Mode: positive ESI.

add_spectrum(title="S1", prec_mz=527.3181, precursor_charge="1+", peak_list=[(351.2871, 999, "C20H40NaO3+ loss of C6H8O6"), (527.3256, 367, "C26H48NaO9+ precursor"), (217.0320, 229, "C6H10NaO7+"), (333.2768, 65, "C20H38NaO2+ loss of C6H10O7"), (199.0213, 45, "C6H8NaO6+"), (86.0965, 36), (251.1029, 36), (325.7610, 31), (155.9241, 30), (263.0901, 28), (386.8600, 28), (55.9637, 27), (57.9784, 25)])
Likely formula C26H48O9 ([M+Na]+, ion C26H48NaO9+). Class: Fatty Acyls.

add_spectrum(title="S2", prec_mz=302.2688, precursor_charge="1+", peak_list=[(302.2690, 999, "C17H36NO3+ precursor"), (116.0706, 233, "C5H10NO2+ loss of C12H26O"), (73.0284, 172, "C3H5O2+"), (102.0551, 41, "C4H8NO2+"), (57.0699, 31, "C4H9+"), (284.2589, 24, "C17H34NO2+ loss of H2O"), (71.0856, 19, "C5H11+"), (120.0656, 14, "C4H10NO3+ loss of C13H26"), (88.0757, 14, "C4H10NO+"), (139.1357, 13), (85.1013, 11, "C6H13+"), (70.0651, 9), (56.0495, 9), (256.2627, 7), (72.0445, 6), (86.0601, 6), (74.0600, 5)])
Likely formula C17H35NO3 ([M+H]+, ion C17H36NO3+).

add_spectrum(title="S3", prec_mz=448.3415, precursor_charge="1+", peak_list=[(448.3420, 999, "C27H46NO4+ precursor"), (85.0285, 320, "C4H5O2+"), (60.0808, 116, "C3H10N+"), (81.0700, 56, "C6H9+"), (95.0854, 45, "C7H11+"), (67.0542, 42, "C5H7+"), (93.0699, 31, "C7H9+"), (69.0699, 28, "C5H9+"), (107.0854, 26, "C8H11+"), (144.1018, 22), (109.1014, 19, "C8H13+"), (121.1012, 19), (157.0495, 19), (79.0543, 16, "C6H7+"), (119.0856, 15, "C9H11+"), (135.1164, 14, "C10H15+"), (149.0962, 10), (269.2258, 10), (105.0696, 9, "C8H9+"), (258.8099, 9), (77.0778, 8), (183.8287, 8)])
Lipid CAR 20:4 (C27H45NO4, [M+H]+), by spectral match. The chain is known only by its carbons and double bonds. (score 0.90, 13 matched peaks).

add_spectrum(title="S4", prec_mz=190.1260, precursor_charge="1+", peak_list=[(190.1262, 999, "C9H20NOS+ precursor"), (57.0699, 216, "C4H9+ loss of C5H11NOS"), (134.0635, 153, "C5H12NOS+ loss of C4H8"), (78.0007, 45, "CH4NOS+ loss of C8H16"), (107.9668, 34), (166.9514, 17), (116.0529, 17, "C5H10NS+ loss of C4H10O"), (156.1386, 16, "C9H18NO+ loss of H2S"), (86.0965, 15, "C5H12N+ loss of C4H8OS"), (130.1593, 13, "C8H20N+ loss of COS"), (159.9851, 11), (148.8305, 10), (72.0667, 9)])
Likely formula C9H19NOS ([M+H]+, ion C9H20NOS+).

add_spectrum(title="S5", prec_mz=398.3261, precursor_charge="1+", peak_list=[(398.3264, 999, "C23H44NO4+ precursor"), (85.0284, 725, "C4H5O2+"), (60.0808, 104, "C3H10N+"), (339.2527, 63, "C20H35O4+ loss of C3H9N"), (144.1023, 27), (237.2214, 19), (83.0855, 12), (81.0698, 12), (219.2105, 11), (255.1593, 11), (57.0699, 11), (283.1909, 9), (149.1319, 9), (241.1438, 9), (97.1012, 8), (153.1275, 8), (269.1758, 8)])
[M+H]+ of CAR 16:1, C23H43NO4 (rule-based lipid annotation).

add_spectrum(title="S6", prec_mz=620.4361, precursor_charge="1+", peak_list=[(89.0597, 999, "C4H9O2+"), (133.0862, 623, "C6H13O3+"), (603.4094, 470, "C32H59O10+ loss of NH3"), (57.0699, 468, "C4H9+"), (620.4363, 389, "C32H62NO10+ precursor"), (277.2168, 353, "C18H29O2+"), (233.1897, 255, "C16H25O+"), (87.0441, 207, "C4H7O2+"), (177.1123, 201, "C8H17O4+"), (184.0738, 186, "C9H12O4+•"), (56.9139, 168), (493.8791, 137), (277.1991, 130)])
Likely formula C32H58O10 ([M+NH4]+, ion C32H62NO10+).
Possible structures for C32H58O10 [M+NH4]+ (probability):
Igepal CA, CC(C)(C)CC(C)(C)c1ccc(OCCOCCOCCOCCOCCOCCOCCOCCOCCO)cc1: 0.48
CCCCCCCCc1ccc(OCCOCCOCCOCCOCCOCCOCCOCCOCCO)cc1: 0.10
other: 0.42

add_spectrum(title="S7", prec_mz=223.1328, precursor_charge="1+", peak_list=[(223.1329, 999, "C13H19O3+ precursor"), (167.0703, 144, "C9H11O3+ loss of C4H8"), (135.0440, 108, "C8H7O2+ loss of C5H12O"), (153.0546, 108, "C8H9O3+ loss of C5H10"), (57.0699, 28, "C4H9+ loss of C9H10O3"), (191.1068, 21, "C12H15O2+ loss of CH4O"), (193.1223, 13, "C12H17O2+ loss of CH2O"), (64.9774, 12), (121.0284, 8, "C7H5O2+ loss of C6H14O"), (85.0648, 7, "C5H9O+ loss of C8H10O2"), (82.9449, 6), (127.0389, 6, "C6H7O3+ loss of C7H12"), (163.1118, 6, "C11H15O+ loss of C2H4O2"), (80.9480, 6), (81.0697, 6, "C6H9+ loss of C7H10O3"), (145.1015, 6), (123.0441, 6), (137.0601, 5)])
The ion is C13H19O3+.

add_spectrum(title="S8", prec_mz=265.1433, precursor_charge="1+", peak_list=[(223.1331, 999, "C13H19O3+ loss of C2H2O"), (164.0834, 146, "C10H12O2+•"), (265.1424, 65, "C15H21O4+ precursor"), (149.0599, 56, "C9H9O2+ loss of C6H12O2"), (256.1461, 44), (214.8863, 23), (89.0659, 21)])
The ion is C15H21O4+.

add_spectrum(title="S9", prec_mz=330.2636, precursor_charge="1+", peak_list=[(95.0857, 999, "C7H11+"), (277.2165, 659, "C18H29O2+ loss of 2 H2O + NH3"), (81.0699, 588, "C6H9+"), (113.0962, 546, "C7H13O+"), (102.0550, 545), (121.1012, 482, "C9H13+"), (67.0543, 442, "C5H7+"), (295.2285, 370), (147.1169, 337, "C11H15+ loss of C7H21NO4"), (93.0702, 333, "C7H9+"), (57.0701, 315, "C4H9+"), (69.0700, 284, "C5H9+"), (330.2647, 272, "C18H36NO4+ precursor"), (283.1394, 264), (71.0856, 258, "C5H11+"), (107.0855, 254, "C8H11+"), (85.1013, 232, "C6H13+"), (139.1118, 232, "C9H15O+ loss of C9H21NO3"), (149.1323, 217, "C11H17+ loss of C7H19NO4"), (149.0960, 216, "C10H13O+ loss of C8H23NO3"), (99.0804, 212, "C6H11O+"), (191.0394, 197)])
The ion is C18H36NO4+.

add_spectrum(title="S10", prec_mz=591.3133, precursor_charge="1+", peak_list=[(591.3127, 999, "C30H48NaO10+ precursor"), (415.2815, 728, "C24H40NaO4+ loss of C6H8O6"), (199.0212, 250, "C6H8NaO6+"), (217.0319, 71, "C6H10NaO7+"), (301.1539, 40), (163.0003, 31, "C6H4NaO4+"), (180.1015, 25), (181.0104, 19), (466.2324, 18), (379.4232, 16), (93.0397, 16), (182.8973, 15), (201.8931, 14), (419.3558, 14), (347.2722, 14), (272.7873, 14), (397.2678, 14), (55.0738, 14)])
Likely formula C30H48O10 ([M+Na]+, ion C30H48NaO10+). Class: Steroids and steroid derivatives.
Possible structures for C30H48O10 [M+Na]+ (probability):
chenodeoxycholoyl-24-O-(beta-glucuronate), CC(CCC(=O)OC1OC(C(=O)O)C(O)C(O)C1O)C1CCC2C3C(O)CC4CC(O)CCC4(C)C3CCC12C: 0.18
hyodeoxycholate 6-O-(beta-glucuronate), CC(CCC(=O)O)C1CCC2C3CC(OC4OC(C(=O)O)C(O)C(O)C4O)C4CC(O)CCC4(C)C3CCC12C: 0.10
CC(CCC(=O)O)C1CCC2C3C(O)CC4CC(OC5OC(C(=O)O)C(O)C(O)C5O)CCC4(C)C3CCC12C: 0.07
deoxycholoyl-24-O-(beta-glucuronate), CC(CCC(=O)OC1OC(C(=O)O)C(O)C(O)C1O)C1CCC2C3CCC4CC(O)CCC4(C)C3CC(O)C12C: 0.07
other: 0.58

add_spectrum(title="S11", prec_mz=516.3077, precursor_charge="1+", peak_list=[(184.0734, 999, "C5H15NO4P+"), (104.1070, 725, "C5H14NO+"), (516.3072, 507, "C26H47NO7P+ precursor"), (498.2970, 120, "C26H45NO6P+ loss of H2O"), (86.0965, 105, "C5H12N+"), (60.0808, 49, "C3H10N+"), (124.9999, 47, "C2H6O4P+"), (311.2943, 36), (81.0315, 34), (140.1349, 33), (270.6991, 31), (64.0963, 31), (130.9374, 30), (212.2513, 29)])
[M+H]+ of LPC 18:4, C26H46NO7P (rule-based lipid annotation).

add_spectrum(title="S12", prec_mz=221.1534, precursor_charge="1+", peak_list=[(221.1538, 999, "C14H21O2+ precursor"), (81.0700, 270, "C6H9+ loss of C8H12O2"), (203.1433, 87, "C14H19O+ loss of H2O"), (133.0648, 72, "C9H9O+ loss of C5H12O"), (80.9479, 57), (175.1116, 54, "C12H15O+ loss of C2H6O"), (161.0963, 40, "C11H13O+ loss of C3H8O"), (71.0855, 35, "C5H11+ loss of C9H10O2"), (193.1228, 32, "C12H17O2+ loss of C2H4"), (147.0804, 29, "C10H11O+ loss of C4H10O"), (135.0806, 28, "C9H11O+ loss of C5H10O"), (99.0805, 27, "C6H11O+ loss of C8H10O"), (151.0754, 25, "C9H11O2+ loss of C5H10"), (179.1069, 22, "C11H15O2+ loss of C3H6"), (123.0442, 18, "C7H7O2+ loss of C7H14"), (107.0493, 18, "C7H7O+ loss of C7H14O"), (165.0908, 17, "C10H13O2+ loss of C4H8"), (156.9699, 16), (179.9850, 16), (121.0647, 13, "C8H9O+ loss of C6H12O"), (113.0601, 12, "C6H9O2+ loss of C8H12"), (172.9903, 11)])
The ion is C14H21O2+.

add_spectrum(title="S13", prec_mz=277.2162, precursor_charge="1+", peak_list=[(277.2164, 999, "C18H29O2+ precursor"), (259.2057, 102, "C18H27O+ loss of H2O"), (121.1012, 85, "C9H13+ loss of C9H16O2"), (135.1169, 79, "C10H15+ loss of C8H14O2"), (93.0700, 73, "C7H9+ loss of C11H20O2"), (107.0856, 70, "C8H11+ loss of C10H18O2"), (81.0699, 67, "C6H9+ loss of C12H20O2"), (149.1328, 59, "C11H17+ loss of C7H12O2"), (95.0856, 59, "C7H11+ loss of C11H18O2"), (109.1013, 53, "C8H13+ loss of C10H16O2"), (147.1170, 47, "C11H15+ loss of C7H14O2"), (163.1116, 46, "C11H15O+ loss of C7H14O"), (71.0855, 45, "C5H11+"), (241.1956, 38, "C18H25+ loss of 2 H2O"), (99.0804, 37, "C6H11O+ loss of C12H18O"), (119.0856, 36, "C9H11+ loss of C9H18O2"), (133.1012, 35, "C10H13+ loss of C8H16O2"), (79.0543, 35, "C6H7+ loss of C12H22O2"), (67.0542, 35, "C5H7+"), (163.1481, 34, "C12H19+ loss of C6H10O2"), (161.1327, 31, "C12H17+ loss of C6H12O2"), (83.0857, 30, "C6H11+ loss of C12H18O2")])
The ion is C18H29O2+. Class: Fatty Acyls. May be an in-source fragment of S9.

add_spectrum(title="S14", prec_mz=262.2529, precursor_charge="1+", peak_list=[(262.2533, 999, "C18H32N+ precursor"), (82.0652, 50, "C5H8N+ loss of C13H24"), (96.0808, 12, "C6H10N+ loss of C12H22"), (70.0652, 10, "C4H8N+ loss of C14H24"), (95.0857, 9, "C7H11+ loss of C11H21N"), (260.2377, 7), (67.0543, 7, "C5H7+ loss of C13H25N"), (81.0700, 7, "C6H9+ loss of C12H23N"), (93.0700, 6, "C7H9+ loss of C11H23N"), (69.0699, 5, "C5H9+ loss of C13H23N"), (79.0543, 5, "C6H7+ loss of C12H25N"), (109.1013, 5, "C8H13+ loss of C10H19N"), (55.0543, 5, "C4H7+")])
The ion is C18H32N+.

add_spectrum(title="S15", prec_mz=424.3417, precursor_charge="1+", peak_list=[(424.3421, 999, "C25H46NO4+ precursor"), (85.0285, 639, "C4H5O2+"), (60.0808, 108, "C3H10N+"), (69.0699, 52, "C5H9+"), (83.0856, 35, "C6H11+"), (144.1020, 27, "C7H14NO2+"), (97.1013, 27, "C7H13+"), (55.0543, 21), (81.0699, 17), (95.0856, 16), (111.1168, 11), (109.1012, 11), (67.0542, 11), (263.2369, 9), (57.0699, 7), (161.1331, 7), (133.1013, 7), (365.2688, 7), (121.1012, 7)])
The ion is C25H46NO4+. Class: Fatty Acyls.

add_spectrum(title="S16", prec_mz=332.3157, precursor_charge="1+", peak_list=[(332.3158, 999, "C19H42NO3+ precursor"), (284.2949, 137, "C18H38NO+ loss of CH4O2"), (257.1900, 38), (122.0812, 31, "C4H12NO3+"), (74.0600, 29, "C3H8NO+"), (57.0699, 16, "C4H9+"), (239.1793, 15), (58.0651, 15, "C3H8N+"), (56.0495, 14, "C3H6N+"), (118.0862, 14, "C5H12NO2+"), (88.0757, 11, "C4H10NO+"), (270.2792, 7, "C17H36NO+ loss of C2H6O2"), (314.3041, 7), (76.0394, 7, "C2H6NO2+"), (71.0855, 7, "C5H11+"), (158.0809, 7), (215.1793, 5), (86.0964, 5), (251.1017, 5)])
The ion is C19H42NO3+. Class: Organonitrogen compounds.
Possible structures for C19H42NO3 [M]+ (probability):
CCCCCCCCCCCCCCC[N+](O)(CCO)CCO (in silico): 0.19
other: 0.81

add_spectrum(title="S17", prec_mz=466.2921, precursor_charge="1+", peak_list=[(184.0736, 999, "C5H15NO4P+"), (466.2898, 914, "C22H45NO7P+ precursor"), (104.1071, 568, "C5H14NO+"), (323.1597, 321), (324.1622, 115), (345.1511, 92), (90.8592, 90), (372.9696, 85), (317.0462, 80), (64.8928, 76), (449.2847, 76), (394.3326, 76), (294.2148, 70), (266.0233, 68), (52.0735, 64)])
Level 3: LPC 14:1 | C22H44NO7P | [M+H]+. Double-bond position and branching are not determined.

add_spectrum(title="S18", prec_mz=291.1951, precursor_charge="1+", peak_list=[(249.1851, 999, "C16H25O2+ loss of C2H2O"), (291.1956, 793, "C18H27O3+ precursor"), (57.0699, 27), (203.1068, 25), (58.9255, 14), (161.0527, 13), (53.0773, 12), (233.1537, 11), (79.0620, 11), (221.0963, 11)])
The ion is C18H27O3+.

add_spectrum(title="S19", prec_mz=492.3089, precursor_charge="1+", peak_list=[(184.0735, 999, "C5H15NO4P+"), (104.1071, 506, "C5H14NO+"), (298.1153, 255), (185.0767, 199), (475.2986, 133), (105.1105, 114), (289.1778, 96), (239.1013, 73), (86.0967, 72, "C5H12N+"), (244.0403, 71), (317.2469, 69, "C21H33O2+ loss of C3H14NO5P"), (91.0574, 58)])
Fragments are those of a lysophosphatidylcholine. Mass fits LPC 16:2, C24H46NO7P, as [M+H]+. Double-bond position and branching are not determined.

add_spectrum(title="S20", prec_mz=313.2371, precursor_charge="1+", peak_list=[(295.2267, 999, "C18H31O3+ loss of H2O"), (277.2163, 571, "C18H29O2+ loss of 2 H2O"), (113.0963, 462, "C7H13O+"), (313.2362, 451, "C18H33O4+ precursor"), (185.1173, 314, "C10H17O3+ loss of C8H16O"), (95.0857, 288, "C7H11+"), (121.1012, 178, "C9H13+ loss of C9H20O4"), (81.0699, 171, "C6H9+"), (69.0699, 155, "C5H9+"), (99.0805, 143, "C6H11O+"), (85.1011, 141, "C6H13+"), (139.1120, 138, "C9H15O+ loss of C9H18O3"), (141.1275, 130, "C9H17O+ loss of C9H16O3"), (67.0543, 122, "C5H7+"), (216.8008, 114), (135.1168, 114, "C10H15+ loss of C8H18O4"), (97.1011, 112, "C7H13+"), (55.0542, 110, "C4H7+"), (83.0855, 98, "C6H11+"), (231.0378, 97), (259.2045, 95), (111.1173, 92, "C8H15+")])
The ion is C18H33O4+.

add_spectrum(title="S21", prec_mz=271.2422, precursor_charge="1+", peak_list=[(271.2424, 999, "C20H31+ precursor"), (215.1798, 99, "C16H23+ loss of C4H8"), (109.1012, 91, "C8H13+ loss of C12H18"), (149.1326, 81, "C11H17+ loss of C9H14"), (95.0857, 69, "C7H11+ loss of C13H20"), (201.1641, 63, "C15H21+ loss of C5H10"), (147.1171, 63, "C11H15+ loss of C9H16"), (163.1481, 63, "C12H19+ loss of C8H12"), (116.0530, 58), (107.0859, 51, "C8H11+ loss of C12H20"), (161.1326, 44, "C12H17+ loss of C8H14"), (104.9926, 43), (175.1480, 37, "C13H19+ loss of C7H12"), (121.1012, 36, "C9H13+ loss of C11H18"), (81.0698, 34, "C6H9+ loss of C14H22"), (135.1170, 34, "C10H15+ loss of C10H16"), (187.1487, 34, "C14H19+ loss of C6H12"), (145.1013, 29, "C11H13+ loss of C9H18"), (123.1169, 28, "C9H15+ loss of C11H16"), (159.1172, 28, "C12H15+ loss of C8H16"), (194.1316, 27), (119.0857, 26, "C9H11+ loss of C11H20")])
The ion is C20H31+.

add_spectrum(title="S22", prec_mz=386.3260, precursor_charge="1+", peak_list=[(386.3261, 999, "C22H44NO4+ precursor"), (85.0285, 565, "C4H5O2+"), (323.2011, 157), (327.2524, 97, "C19H35O4+ loss of C3H9N"), (356.7342, 85), (184.0733, 77), (60.0809, 75, "C3H10N+"), (311.3571, 65), (116.1437, 62, "C7H18N+"), (60.9383, 54), (75.9993, 49)])
Lipid: CAR 15:0 (C22H43NO4, [M+H]+).

add_spectrum(title="S23", prec_mz=514.2894, precursor_charge="1+", peak_list=[(104.1071, 999, "C5H14NO+"), (455.2171, 980, "C21H37NaO7P+ loss of C3H9N"), (514.2902, 453, "C24H46NNaO7P+ precursor"), (146.9820, 194, "C2H5NaO4P+"), (86.0965, 171, "C5H12N+"), (309.2421, 122, "C19H33O3+"), (95.0856, 52, "C7H11+"), (211.7967, 49), (230.8427, 48), (431.3434, 45), (63.0148, 45), (380.6822, 44), (449.8097, 44)])
[M+Na]+ of LPC 16:2, C24H46NO7P.

add_spectrum(title="S24", prec_mz=450.3209, precursor_charge="1+", peak_list=[(414.3002, 999, "C26H40NO3+ loss of 2 H2O"), (339.2686, 248, "C24H35O+ loss of C2H9NO4"), (321.2574, 132, "C24H33+ loss of C2H11NO5"), (76.0393, 106, "C2H6NO2+"), (215.1796, 89, "C16H23+"), (50.0326, 80), (432.3112, 69, "C26H42NO4+ loss of H2O"), (158.0811, 64, "C7H12NO3+"), (135.1170, 57, "C10H15+"), (119.0858, 54, "C9H11+"), (239.1793, 46, "C18H23+"), (229.1587, 45, "C16H21O+"), (64.9773, 42), (225.1641, 41, "C17H21+"), (149.1330, 40), (203.1432, 39), (257.1894, 39), (147.1170, 38), (201.1637, 37), (227.1805, 35), (335.4078, 33), (161.1325, 32)])
Glycoursodeoxycholic acid, CC(CCC(=O)NCC(=O)O)C1CCC2C3C(O)CC4CC(O)CCC4(C)C3CCC12C or a close isomer (C26H43NO5, [M+H]+). Class: Steroids and steroid derivatives.
Possible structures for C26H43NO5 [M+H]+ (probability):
glycodeoxycholic acid, CC(CCC(=O)NCC(=O)O)C1CCC2C3CCC4CC(O)CCC4(C)C3CC(O)C12C: 0.30
Glycoursodeoxycholic acid, CC(CCC(=O)NCC(=O)O)C1CCC2C3C(O)CC4CC(O)CCC4(C)C3CCC12C: 0.11
other: 0.59

add_spectrum(title="S25", prec_mz=236.2371, precursor_charge="1+", peak_list=[(236.2374, 999, "C16H30N+ precursor"), (82.0652, 35, "C5H8N+ loss of C11H22"), (118.1227, 15), (93.0700, 12, "C7H9+ loss of C9H21N"), (67.0542, 8, "C5H7+ loss of C11H23N"), (79.0543, 7, "C6H7+ loss of C10H23N"), (172.0756, 6), (74.8758, 6), (218.1545, 6)])
The ion is C16H30N+. Possibly formed in the source.
